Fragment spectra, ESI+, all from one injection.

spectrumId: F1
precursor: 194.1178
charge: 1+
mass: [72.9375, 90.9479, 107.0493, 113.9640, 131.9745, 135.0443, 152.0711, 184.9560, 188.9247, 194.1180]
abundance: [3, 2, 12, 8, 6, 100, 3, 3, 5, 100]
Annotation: The ion is C11H16NO2+. tR 35 s.
Assigned peaks: m/z 107.0493 C7H7O+ (C4H9NO lost); m/z 135.0443 C8H7O2+ (C3H9N lost); m/z 194.1180 precursor

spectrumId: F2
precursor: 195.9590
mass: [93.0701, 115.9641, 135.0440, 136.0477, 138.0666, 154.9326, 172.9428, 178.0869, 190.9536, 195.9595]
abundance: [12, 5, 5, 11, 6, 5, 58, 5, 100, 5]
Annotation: No confident match or formula. tR 38 s.

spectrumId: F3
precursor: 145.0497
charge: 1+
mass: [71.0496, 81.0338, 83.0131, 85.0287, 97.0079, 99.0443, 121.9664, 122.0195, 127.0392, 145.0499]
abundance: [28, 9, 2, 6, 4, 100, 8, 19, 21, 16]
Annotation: The ion is C6H9O4+. tR 41 s.
Assigned peaks: m/z 71.0496 C4H7O+ (C2H2O3 lost); m/z 81.0338 C5H5O+ (CH2O2 + H2O lost); m/z 85.0287 C4H5O2+ (C2H4O2 lost); m/z 99.0443 C5H7O2+ (CH2O2 lost); m/z 127.0392 C6H7O3+ (H2O lost); m/z 145.0499 precursor

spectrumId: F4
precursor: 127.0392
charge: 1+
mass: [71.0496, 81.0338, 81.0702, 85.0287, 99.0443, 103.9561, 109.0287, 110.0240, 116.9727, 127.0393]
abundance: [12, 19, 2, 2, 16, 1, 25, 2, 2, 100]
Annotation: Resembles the [M+H]+ spectrum of patulin (O=C1C=C2C(=CCOC2O)O1, m/z 155.0339); the precursor differs by -CO. Ion C6H7O3+, neutral C6H6O3. Treat the relationship as a lead only. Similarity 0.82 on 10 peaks. Possibly an in-source product of F3. tR 42 s.
Assigned peaks: m/z 71.0496 C4H7O+ (C2O2 lost); m/z 81.0338 C5H5O+ (CH2O2 lost); m/z 85.0287 C4H5O2+ (C2H2O lost); m/z 99.0443 C5H7O2+ (CO lost); m/z 109.0287 C6H5O2+ (H2O lost); m/z 127.0393 precursor

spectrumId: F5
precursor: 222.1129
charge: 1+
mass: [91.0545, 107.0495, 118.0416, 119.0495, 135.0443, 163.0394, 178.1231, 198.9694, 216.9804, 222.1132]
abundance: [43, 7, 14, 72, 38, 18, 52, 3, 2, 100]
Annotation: The ion is C12H16NO3+. tR 42 s.
Assigned peaks: m/z 91.0545 C7H7+; m/z 107.0495 C7H7O+; m/z 118.0416 C8H6O+•; m/z 119.0495 C8H7O+; m/z 135.0443 C8H7O2+ (C4H9NO lost); m/z 163.0394 C9H7O3+ (C3H9N lost); m/z 178.1231 C11H16NO+ (CO2 lost); m/z 222.1132 precursor

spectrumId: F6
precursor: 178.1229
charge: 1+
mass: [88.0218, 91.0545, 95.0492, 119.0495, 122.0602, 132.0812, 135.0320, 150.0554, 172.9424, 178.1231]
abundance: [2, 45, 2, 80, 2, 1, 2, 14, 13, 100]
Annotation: The ion is C11H16NO+. tR 43 s.
Assigned peaks: m/z 91.0545 C7H7+ (C4H9NO lost); m/z 119.0495 C8H7O+ (C3H9N lost); m/z 178.1231 precursor
Candidates for C11H16NO [M]+, with the chance of each: [(E)-2-(4-hydroxyphenyl)ethenyl]-trimethylazanium, C[N+](C)(C)C=Cc1ccc(O)cc1 (0.12); trimethyl(phenacyl)azanium, C[N+](C)(C)CC(=O)c1ccccc1 (0.10); trimethyl-(4-methylbenzoyl)azanium, Cc1ccc(C(=O)[N+](C)(C)C)cc1 (0.06); (2-formylphenyl)methyl-trimethylazanium, C[N+](C)(C)Cc1ccccc1C=O (0.05); other (0.67)

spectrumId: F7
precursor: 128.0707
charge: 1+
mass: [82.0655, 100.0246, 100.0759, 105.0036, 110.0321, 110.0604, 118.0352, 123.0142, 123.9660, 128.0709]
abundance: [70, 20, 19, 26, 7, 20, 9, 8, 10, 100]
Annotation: The ion is C6H10NO2+. tR 45 s.
Assigned peaks: m/z 82.0655 C5H8N+ (CH2O2 lost); m/z 100.0759 C5H10NO+ (CO lost); m/z 110.0604 C6H8NO+ (H2O lost); m/z 128.0709 precursor

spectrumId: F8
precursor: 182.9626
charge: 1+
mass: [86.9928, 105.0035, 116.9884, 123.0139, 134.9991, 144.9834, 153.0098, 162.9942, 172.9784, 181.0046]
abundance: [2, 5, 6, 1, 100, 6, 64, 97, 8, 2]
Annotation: No annotation. tR 48 s.

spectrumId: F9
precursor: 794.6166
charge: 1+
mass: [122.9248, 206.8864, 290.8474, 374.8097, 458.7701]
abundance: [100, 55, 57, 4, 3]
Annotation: Unassigned. tR 59 s.

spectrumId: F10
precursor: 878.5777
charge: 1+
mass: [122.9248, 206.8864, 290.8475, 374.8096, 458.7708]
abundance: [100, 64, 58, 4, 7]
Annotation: Unknown. tR 59 s.

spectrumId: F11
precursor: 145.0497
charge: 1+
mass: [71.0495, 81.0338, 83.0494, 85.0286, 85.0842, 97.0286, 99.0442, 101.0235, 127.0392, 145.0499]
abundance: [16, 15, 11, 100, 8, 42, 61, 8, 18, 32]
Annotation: The ion is C6H9O4+. tR 72 s.
Assigned peaks: m/z 71.0495 C4H7O+ (C2H2O3 lost); m/z 81.0338 C5H5O+ (CH2O2 + H2O lost); m/z 83.0494 C5H7O+ (CH2O3 lost); m/z 85.0286 C4H5O2+ (C2H4O2 lost); m/z 97.0286 C5H5O2+ (CH4O2 lost); m/z 99.0442 C5H7O2+ (CH2O2 lost); m/z 101.0235 C4H5O3+ (C2H4O lost); m/z 127.0392 C6H7O3+ (H2O lost); m/z 145.0499 precursor

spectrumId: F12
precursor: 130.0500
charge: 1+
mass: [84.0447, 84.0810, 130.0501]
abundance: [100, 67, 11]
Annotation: The ion is C5H8NO3+. May be an in-source fragment. tR 73 s.
Assigned peaks: m/z 84.0447 C4H6NO+ (CH2O2 lost); m/z 130.0501 precursor

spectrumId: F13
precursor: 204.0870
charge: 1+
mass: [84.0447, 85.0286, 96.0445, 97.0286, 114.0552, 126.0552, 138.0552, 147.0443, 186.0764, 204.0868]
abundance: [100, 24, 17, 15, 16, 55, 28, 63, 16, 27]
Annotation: The ion is C8H14NO5+. Likely class: Organooxygen compounds. tR 76 s.
Assigned peaks: m/z 84.0447 C4H6NO+; m/z 85.0286 C4H5O2+; m/z 96.0445 C5H6NO+; m/z 97.0286 C5H5O2+; m/z 114.0552 C5H8NO2+ (C3H6O3 lost); m/z 126.0552 C6H8NO2+ (C2H6O3 lost); m/z 138.0552 C7H8NO2+ (CH6O3 lost); m/z 186.0764 C8H12NO4+ (H2O lost); m/z 204.0868 precursor

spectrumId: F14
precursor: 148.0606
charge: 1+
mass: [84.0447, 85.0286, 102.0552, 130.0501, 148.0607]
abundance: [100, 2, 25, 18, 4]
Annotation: Best structure, with high confidence: glutamic acid, NC(CCC(=O)O)C(=O)O (C5H9NO4, [M+H]+). tR 77 s.
Assigned peaks: m/z 84.0447 C4H6NO+ (CH2O2 + H2O lost); m/z 102.0552 C4H8NO2+ (CH2O2 lost); m/z 130.0501 C5H8NO3+ (H2O lost); m/z 148.0607 precursor
Candidates for C5H9NO4 [M+H]+, with the chance of each: glutamic acid, NC(CCC(=O)O)C(=O)O (0.94); other (0.06)

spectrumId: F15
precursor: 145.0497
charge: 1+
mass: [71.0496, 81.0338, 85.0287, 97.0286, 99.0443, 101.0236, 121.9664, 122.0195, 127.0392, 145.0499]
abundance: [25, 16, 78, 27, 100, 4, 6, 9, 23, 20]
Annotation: The ion is C6H9O4+. tR 81 s.
Assigned peaks: m/z 71.0496 C4H7O+ (C2H2O3 lost); m/z 81.0338 C5H5O+ (CH2O2 + H2O lost); m/z 85.0287 C4H5O2+ (C2H4O2 lost); m/z 97.0286 C5H5O2+ (CH4O2 lost); m/z 99.0443 C5H7O2+ (CH2O2 lost); m/z 101.0236 C4H5O3+ (C2H4O lost); m/z 127.0392 C6H7O3+ (H2O lost); m/z 145.0499 precursor

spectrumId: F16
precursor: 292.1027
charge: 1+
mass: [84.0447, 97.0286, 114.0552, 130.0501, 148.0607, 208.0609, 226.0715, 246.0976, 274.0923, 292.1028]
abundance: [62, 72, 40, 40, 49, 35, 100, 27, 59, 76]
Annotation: The ion is C11H18NO8+. Likely class: Carboxylic acids and derivatives. tR 85 s.
Assigned peaks: m/z 84.0447 C4H6NO+; m/z 97.0286 C5H5O2+; m/z 114.0552 C5H8NO2+; m/z 130.0501 C5H8NO3+; m/z 148.0607 C5H10NO4+; m/z 208.0609 C10H10NO4+ (CH8O4 lost); m/z 226.0715 C10H12NO5+ (CH6O3 lost); m/z 246.0976 C10H16NO6+ (CH2O2 lost); m/z 274.0923 C11H16NO7+ (H2O lost); m/z 292.1028 precursor

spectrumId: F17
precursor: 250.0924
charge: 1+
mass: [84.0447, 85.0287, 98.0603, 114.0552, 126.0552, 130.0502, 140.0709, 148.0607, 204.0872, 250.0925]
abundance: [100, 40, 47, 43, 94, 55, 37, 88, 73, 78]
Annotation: Ion C9H16NO7+, likely [M+H]+ of C9H15NO7; structure open. Likely class: Carboxylic acids and derivatives. tR 85 s.
Assigned peaks: m/z 84.0447 C4H6NO+; m/z 85.0287 C4H5O2+; m/z 98.0603 C5H8NO+; m/z 114.0552 C5H8NO2+; m/z 126.0552 C6H8NO2+; m/z 130.0502 C5H8NO3+; m/z 140.0709 C7H10NO2+; m/z 148.0607 C5H10NO4+; m/z 204.0872 C8H14NO5+ (CH2O2 lost); m/z 250.0925 precursor
Candidates for C9H15NO7 [M+H]+, with the chance of each: O=C(O)CCC(NCCC(O)C(=O)O)C(=O)O (in silico) (0.15); CC(N=CC1(O)OCC(O)C(O)C1O)C(=O)O (0.03); O=C(O)CCC(NCC(O)CC(=O)O)C(=O)O (in silico) (0.03); other (0.79)

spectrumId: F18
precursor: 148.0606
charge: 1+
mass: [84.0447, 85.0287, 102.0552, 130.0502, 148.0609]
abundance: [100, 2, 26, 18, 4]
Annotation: Best structure, with high confidence: glutamic acid, NC(CCC(=O)O)C(=O)O (C5H9NO4, [M+H]+). Likely class: Carboxylic acids and derivatives. tR 85 s.
Assigned peaks: m/z 84.0447 C4H6NO+ (CH2O2 + H2O lost); m/z 102.0552 C4H8NO2+ (CH2O2 lost); m/z 130.0502 C5H8NO3+ (H2O lost); m/z 148.0609 precursor
Candidates for C5H9NO4 [M+H]+, with the chance of each: glutamic acid, NC(CCC(=O)O)C(=O)O (0.94); other (0.06)

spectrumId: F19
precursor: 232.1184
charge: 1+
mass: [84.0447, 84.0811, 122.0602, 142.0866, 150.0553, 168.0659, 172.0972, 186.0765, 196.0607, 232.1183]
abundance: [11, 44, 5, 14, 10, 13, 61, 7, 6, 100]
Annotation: Ion C10H18NO5+, likely [M+H]+ of C10H17NO5; structure open. tR 87 s.
Assigned peaks: m/z 84.0447 C4H6NO+; m/z 84.0811 C5H10N+; m/z 122.0602 C7H8NO+; m/z 142.0866 C7H12NO2+ (C3H6O3 lost); m/z 150.0553 C8H8NO2+ (C2H10O3 lost); m/z 168.0659 C8H10NO3+ (C2H8O2 lost); m/z 172.0972 C8H14NO3+ (C2H4O2 lost); m/z 186.0765 C8H12NO4+ (C2H6O lost); m/z 232.1183 precursor

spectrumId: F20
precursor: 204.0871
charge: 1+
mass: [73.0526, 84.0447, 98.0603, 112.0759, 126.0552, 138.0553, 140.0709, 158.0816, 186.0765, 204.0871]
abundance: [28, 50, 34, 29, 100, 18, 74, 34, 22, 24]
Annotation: The ion is C8H14NO5+. tR 88 s.
Assigned peaks: m/z 84.0447 C4H6NO+; m/z 98.0603 C5H8NO+; m/z 112.0759 C6H10NO+ (C2H4O4 lost); m/z 126.0552 C6H8NO2+ (C2H6O3 lost); m/z 138.0553 C7H8NO2+ (CH6O3 lost); m/z 140.0709 C7H10NO2+ (CH2O2 + H2O lost); m/z 158.0816 C7H12NO3+ (CH2O2 lost); m/z 186.0765 C8H12NO4+ (H2O lost); m/z 204.0871 precursor

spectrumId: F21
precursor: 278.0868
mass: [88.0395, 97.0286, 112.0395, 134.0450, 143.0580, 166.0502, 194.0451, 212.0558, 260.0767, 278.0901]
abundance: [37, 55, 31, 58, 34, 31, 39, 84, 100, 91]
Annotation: Unassigned. tR 96 s.

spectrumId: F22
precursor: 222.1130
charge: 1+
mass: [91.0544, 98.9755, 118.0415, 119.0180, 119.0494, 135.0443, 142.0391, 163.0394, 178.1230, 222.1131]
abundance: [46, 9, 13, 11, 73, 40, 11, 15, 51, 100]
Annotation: The ion is C12H16NO3+. tR 96 s.
Assigned peaks: m/z 91.0544 C7H7+; m/z 118.0415 C8H6O+•; m/z 119.0494 C8H7O+; m/z 135.0443 C8H7O2+ (C4H9NO lost); m/z 163.0394 C9H7O3+ (C3H9N lost); m/z 178.1230 C11H16NO+ (CO2 lost); m/z 222.1131 precursor

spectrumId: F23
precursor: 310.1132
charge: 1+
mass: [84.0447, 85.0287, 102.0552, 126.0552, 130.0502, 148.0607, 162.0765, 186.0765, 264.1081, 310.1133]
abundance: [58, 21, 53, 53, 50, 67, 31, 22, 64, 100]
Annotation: Ion C11H20NO9+, likely [M+H]+ of C11H19NO9; structure open. Likely class: Carboxylic acids and derivatives. tR 99 s.
Assigned peaks: m/z 84.0447 C4H6NO+; m/z 85.0287 C4H5O2+; m/z 102.0552 C4H8NO2+; m/z 126.0552 C6H8NO2+; m/z 130.0502 C5H8NO3+; m/z 148.0607 C5H10NO4+; m/z 162.0765 C6H12NO4+; m/z 186.0765 C8H12NO4+; m/z 264.1081 C10H18NO7+ (CH2O2 lost); m/z 310.1133 precursor
Candidates for C11H19NO9 [M+H]+, with the chance of each: O=CC(NC(CCC(=O)O)C(=O)O)C(O)C(O)C(O)CO (0.11); other (0.89)

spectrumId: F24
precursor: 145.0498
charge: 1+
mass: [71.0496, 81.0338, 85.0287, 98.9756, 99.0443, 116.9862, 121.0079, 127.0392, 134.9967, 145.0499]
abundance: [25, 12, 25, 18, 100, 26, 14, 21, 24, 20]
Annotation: The ion is C6H9O4+. tR 99 s.
Assigned peaks: m/z 71.0496 C4H7O+ (C2H2O3 lost); m/z 81.0338 C5H5O+ (CH2O2 + H2O lost); m/z 85.0287 C4H5O2+ (C2H4O2 lost); m/z 99.0443 C5H7O2+ (CH2O2 lost); m/z 127.0392 C6H7O3+ (H2O lost); m/z 145.0499 precursor

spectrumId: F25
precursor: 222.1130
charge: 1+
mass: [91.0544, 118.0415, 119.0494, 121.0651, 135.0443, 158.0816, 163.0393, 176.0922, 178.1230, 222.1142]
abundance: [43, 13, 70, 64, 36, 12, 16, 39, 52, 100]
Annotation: The ion is C12H16NO3+. tR 104 s.
Assigned peaks: m/z 91.0544 C7H7+; m/z 118.0415 C8H6O+•; m/z 119.0494 C8H7O+; m/z 121.0651 C8H9O+; m/z 135.0443 C8H7O2+ (C4H9NO lost); m/z 158.0816 C7H12NO3+ (C5H4 lost); m/z 163.0393 C9H7O3+ (C3H9N lost); m/z 178.1230 C11H16NO+ (CO2 lost); m/z 222.1142 precursor

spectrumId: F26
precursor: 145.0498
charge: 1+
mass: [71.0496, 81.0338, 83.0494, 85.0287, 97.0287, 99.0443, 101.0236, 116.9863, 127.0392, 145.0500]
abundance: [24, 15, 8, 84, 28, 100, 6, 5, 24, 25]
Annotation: The ion is C6H9O4+. tR 108 s.
Assigned peaks: m/z 71.0496 C4H7O+ (C2H2O3 lost); m/z 81.0338 C5H5O+ (CH2O2 + H2O lost); m/z 83.0494 C5H7O+ (CH2O3 lost); m/z 85.0287 C4H5O2+ (C2H4O2 lost); m/z 97.0287 C5H5O2+ (CH4O2 lost); m/z 99.0443 C5H7O2+ (CH2O2 lost); m/z 101.0236 C4H5O3+ (C2H4O lost); m/z 127.0392 C6H7O3+ (H2O lost); m/z 145.0500 precursor

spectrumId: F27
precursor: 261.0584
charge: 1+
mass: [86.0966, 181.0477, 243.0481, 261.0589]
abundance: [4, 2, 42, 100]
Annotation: Ion C8H14NaO8+, likely [M+Na]+ of C8H14O8; structure open. tR 109 s.
Assigned peaks: m/z 181.0477 C7H10NaO4+ (CH4O4 lost); m/z 243.0481 C8H12NaO7+ (H2O lost); m/z 261.0589 precursor

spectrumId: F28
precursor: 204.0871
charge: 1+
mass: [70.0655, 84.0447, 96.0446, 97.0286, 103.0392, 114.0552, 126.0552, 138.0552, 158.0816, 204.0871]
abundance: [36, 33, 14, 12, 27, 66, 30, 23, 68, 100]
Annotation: The ion is C8H14NO5+. tR 112 s.
Assigned peaks: m/z 70.0655 C4H8N+; m/z 84.0447 C4H6NO+; m/z 96.0446 C5H6NO+; m/z 97.0286 C5H5O2+; m/z 103.0392 C4H7O3+; m/z 114.0552 C5H8NO2+ (C3H6O3 lost); m/z 126.0552 C6H8NO2+ (C2H6O3 lost); m/z 138.0552 C7H8NO2+ (CH6O3 lost); m/z 158.0816 C7H12NO3+ (CH2O2 lost); m/z 204.0871 precursor

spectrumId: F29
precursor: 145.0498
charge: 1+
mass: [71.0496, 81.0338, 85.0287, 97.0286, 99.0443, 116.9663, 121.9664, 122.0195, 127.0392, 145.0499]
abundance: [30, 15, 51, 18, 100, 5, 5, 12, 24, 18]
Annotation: The ion is C6H9O4+. tR 117 s.
Assigned peaks: m/z 71.0496 C4H7O+ (C2H2O3 lost); m/z 81.0338 C5H5O+ (CH2O2 + H2O lost); m/z 85.0287 C4H5O2+ (C2H4O2 lost); m/z 97.0286 C5H5O2+ (CH4O2 lost); m/z 99.0443 C5H7O2+ (CH2O2 lost); m/z 127.0392 C6H7O3+ (H2O lost); m/z 145.0499 precursor

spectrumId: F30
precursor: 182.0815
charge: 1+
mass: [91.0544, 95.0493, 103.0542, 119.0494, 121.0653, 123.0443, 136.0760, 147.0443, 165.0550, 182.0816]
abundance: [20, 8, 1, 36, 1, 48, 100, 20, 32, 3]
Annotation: Tyrosine, C9H11NO3, [M+H]+, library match (level 2). SMILES NC(Cc1ccc(O)cc1)C(=O)O. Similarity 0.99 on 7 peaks. tR 120 s.
Assigned peaks: m/z 91.0544 C7H7+ (C2H5NO3 lost); m/z 95.0493 C6H7O+ (C3H5NO2 lost); m/z 119.0494 C8H7O+ (CH5NO2 lost); m/z 123.0443 C7H7O2+ (C2H5NO lost); m/z 136.0760 C8H10NO+ (CH2O2 lost); m/z 147.0443 C9H7O2+ (H2O + NH3 lost); m/z 165.0550 C9H9O3+ (NH3 lost); m/z 182.0816 precursor

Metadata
Source given for the study: Solanum lycopersicum
Acquired on: Q Exactive
Material: soil
Method: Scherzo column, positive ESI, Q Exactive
Extract: methanol-water (1:1)
Data set: Tomato Endophyte Positive Mode
